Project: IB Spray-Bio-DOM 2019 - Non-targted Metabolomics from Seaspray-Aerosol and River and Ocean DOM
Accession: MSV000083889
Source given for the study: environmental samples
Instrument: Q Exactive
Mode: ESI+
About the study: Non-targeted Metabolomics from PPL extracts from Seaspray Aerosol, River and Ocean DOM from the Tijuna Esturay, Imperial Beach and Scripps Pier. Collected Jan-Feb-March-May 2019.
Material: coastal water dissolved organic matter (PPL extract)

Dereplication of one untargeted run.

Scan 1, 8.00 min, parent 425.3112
strong (>30%): 89.060 [C4H9O2+] 101.096 [C6H13O+]
medium (5-30%): 83.086 [C6H11+] 87.044 [C4H7O2+] 87.081 [C5H11O+] 101.060 [C5H9O2+] 103.075 [C5H11O2+] 117.091 [C6H13O2+] 131.107 [C7H15O2+] 133.086 145.123 [C8H17O2+] 159.138 [C9H19O2+]
weak (<5%): 147.102 [C7H15O3+] 203.164 [C11H23O3+]
Ion C21H45O8+, likely [M+H]+ of C21H44O8; structure open. (p = 0.96).
Chance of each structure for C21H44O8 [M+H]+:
- CCCCOCCOCCOCCOCCOCCOCCOCCOC(C)C, p=7%
- CCCCOCCOCCOCCOCCOCCOCCOCCOCCC (in silico), p=6%
- not listed, p=87%

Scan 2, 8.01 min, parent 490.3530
strong (>30%): 273.222 [C19H29O+] 430.332 [C27H44NO3+ (C2H4O2 lost)] 490.354 [precursor]
medium (5-30%): 121.065 [C8H9O+] 161.133 [C12H17+] 255.211 [C19H27+] 383.295 [C26H39O2+] 412.322 [C27H42NO2+ (C2H6O3 lost)] 472.343 [C29H46NO4+ (H2O lost)]
weak (<5%): 100.076 147.117 161.096 [C11H13O+] 165.091 178.123
Ion formula C29H48NO5+; adduct and structure open. Likely class: Steroids and steroid derivatives. (p = 0.99)

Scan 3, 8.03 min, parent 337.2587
strong (>30%): 89.060 [C4H9O2+] 103.076 [C5H11O2+] 115.112 [C7H15O+] 159.138 [C9H19O2+]
medium (5-30%): 87.044 [C4H7O2+] 87.081 [C5H11O+] 101.060 [C5H9O2+] 101.096 [C6H13O+] 131.107 [C7H15O2+] 145.123 [C8H17O2+] 147.102 [C7H15O3+] 173.154 [C10H21O2+] 205.144 [C10H21O4+]
weak (<5%): 117.091 [C6H13O2+]
Ion C17H37O6+, likely [M+H]+ of C17H36O6; structure open. (p = 0.98)

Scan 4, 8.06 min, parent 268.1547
strong (>30%): 173.096 [C12H13O+ (C2H9NO3 lost)] 233.118 [C14H17O3+ (H2O + NH3 lost)]
medium (5-30%): 145.101 [C11H13+] 177.091 [C11H13O2+ (C3H9NO2 lost)] 191.107 [C12H15O2+ (C2H7NO2 lost)] 205.123 [C13H17O2+ (CH5NO2 lost)]
weak (<5%): 117.070 159.117 166.058 205.159 212.064 233.155 251.128 [C14H19O4+ (NH3 lost)] 268.155 [precursor]
Ion C14H22NO4+, likely [M+NH4]+ of C14H18O4; structure open. (p = 0.98).
Chance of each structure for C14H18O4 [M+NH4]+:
- COC(=O)C(C)c1ccc(CC(C)C(=O)O)cc1 (in silico), p=17%
- not listed, p=83%

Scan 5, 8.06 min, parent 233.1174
strong (>30%): 145.101 [C11H13+ (C3H4O3 lost)] 173.096 [C12H13O+ (C2H4O2 lost)] 233.117 [precursor]
medium (5-30%): 83.086 [C6H11+] 111.081 [C7H11O+] 117.070 [C9H9+] 131.086 [C10H11+] 155.086 [C12H11+ (C2H6O3 lost)] 159.117 [C12H15+ (C2H2O3 lost)] 173.131 177.091 [C11H13O2+ (C3H4O lost)] 187.148 205.123 [C13H17O2+ (CO lost)] 215.107 [C14H15O2+ (H2O lost)]
Ion formula C14H17O3+; adduct and structure open. (p = 1.00) Co-elutes with 4, which gives this ion as a fragment: possibly formed in the source.

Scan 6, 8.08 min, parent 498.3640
strong (>30%): 115.076 [C6H11O2+]
medium (5-30%): 97.065 [C6H9O+] 117.055 [C5H9O3+] 117.091 [C6H13O2+] 173.118 [C9H17O3+] 175.133 [C9H19O3+]
weak (<5%): 87.044 87.081 96.081 99.081 129.091 131.070 233.175 466.285
Ion C24H52NO9+, likely [M+NH4]+ of C24H48O9; structure open. (p = 0.90)

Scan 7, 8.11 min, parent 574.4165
strong (>30%): 89.060 [C4H9O2+] 103.075 [C5H11O2+] 133.086 159.138 [C9H19O2+]
medium (5-30%): 87.044 [C4H7O2+] 87.081 [C5H11O+] 101.060 [C5H9O2+] 101.096 [C6H13O+] 115.112 [C7H15O+] 117.091 [C6H13O2+] 131.107 [C7H15O2+] 145.123 [C8H17O2+] 147.102 [C7H15O3+] 177.112 [C8H17O4+]
Ion C27H60NO11+, likely [M+NH4]+ of C27H56O11; structure open. Likely class: Organooxygen compounds. (p = 0.98)

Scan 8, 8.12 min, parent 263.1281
strong (>30%): 203.107 [C13H15O2+ (C2H4O2 lost)] 217.123 [C14H17O2+ (CH2O2 lost)] 245.118 [C15H17O3+ (H2O lost)]
medium (5-30%): 151.076 [C9H11O2+] 157.102 [C12H13+] 175.076 [C11H11O2+ (C4H8O2 lost)] 175.112 [C12H15O+ (C3H4O3 lost)] 188.083 189.091 [C12H13O2+ (C3H6O2 lost)] 189.127 [C13H17O+ (C2H2O3 lost)] 199.112 [C14H15O+ (CH2O2 + H2O lost)] 201.091 [C13H13O2+ (C2H6O2 lost)] 227.107 [C15H15O2+ (2 H2O lost)] 263.128 [precursor]
Ion formula C15H19O4+; adduct and structure open. (p = 1.00)

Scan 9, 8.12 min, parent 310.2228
strong (>30%): 115.112 [C7H15O+] 117.055 [C5H9O3+] 179.092 [C7H15O5+]
medium (5-30%): 97.101 [C7H13+] 103.076 [C5H11O2+] 117.091 [C6H13O2+] 159.138 [C9H19O2+] 161.081 [C7H13O4+] 173.154 [C10H21O2+] 293.197 293.233
weak (<5%): 161.118 [C8H17O3+] 185.027 292.228
Ion C14H32NO6+, likely [M+NH4]+ of C14H28O6; structure open. Likely class: Carboxylic acids and derivatives. (p = 1.00)

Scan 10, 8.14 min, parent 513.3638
strong (>30%): 89.060 [C4H9O2+] 103.076 [C5H11O2+] 133.086 159.138 [C9H19O2+]
medium (5-30%): 87.044 [C4H7O2+] 87.081 [C5H11O+] 101.060 [C5H9O2+] 115.112 [C7H15O+] 117.091 [C6H13O2+] 131.070 [C6H11O3+] 131.107 [C7H15O2+] 177.112 [C8H17O4+]
weak (<5%): 101.096 [C6H13O+] 147.102 [C7H15O3+]
Ion formula C25H53O10+; adduct and structure open. Likely class: Organooxygen compounds. (p = 0.97)

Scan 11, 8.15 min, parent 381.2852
strong (>30%): 89.060 [C4H9O2+] 103.076 [C5H11O2+] 115.112 [C7H15O+] 133.086 159.138 [C9H19O2+]
medium (5-30%): 87.044 [C4H7O2+] 87.081 [C5H11O+] 101.060 [C5H9O2+] 103.039 [C4H7O3+] 117.091 [C6H13O2+] 147.102 [C7H15O3+] 173.154 [C10H21O2+] 191.128 [C9H19O4+] 209.138 [C9H21O5+]
Ion C19H41O7+, likely [M+H]+ of C19H40O7; structure open. Likely class: Organooxygen compounds. (p = 0.98)

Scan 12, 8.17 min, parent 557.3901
strong (>30%): 89.060 [C4H9O2+] 103.076 [C5H11O2+] 133.086 159.138 [C9H19O2+]
medium (5-30%): 87.044 [C4H7O2+] 87.081 [C5H11O+] 101.060 [C5H9O2+] 115.112 [C7H15O+] 117.091 [C6H13O2+] 131.107 [C7H15O2+] 177.113 [C8H17O4+]
weak (<5%): 129.091 131.070 147.102 [C7H15O3+]
Ion formula C27H57O11+; adduct and structure open. Likely class: Organooxygen compounds. (p = 0.97)
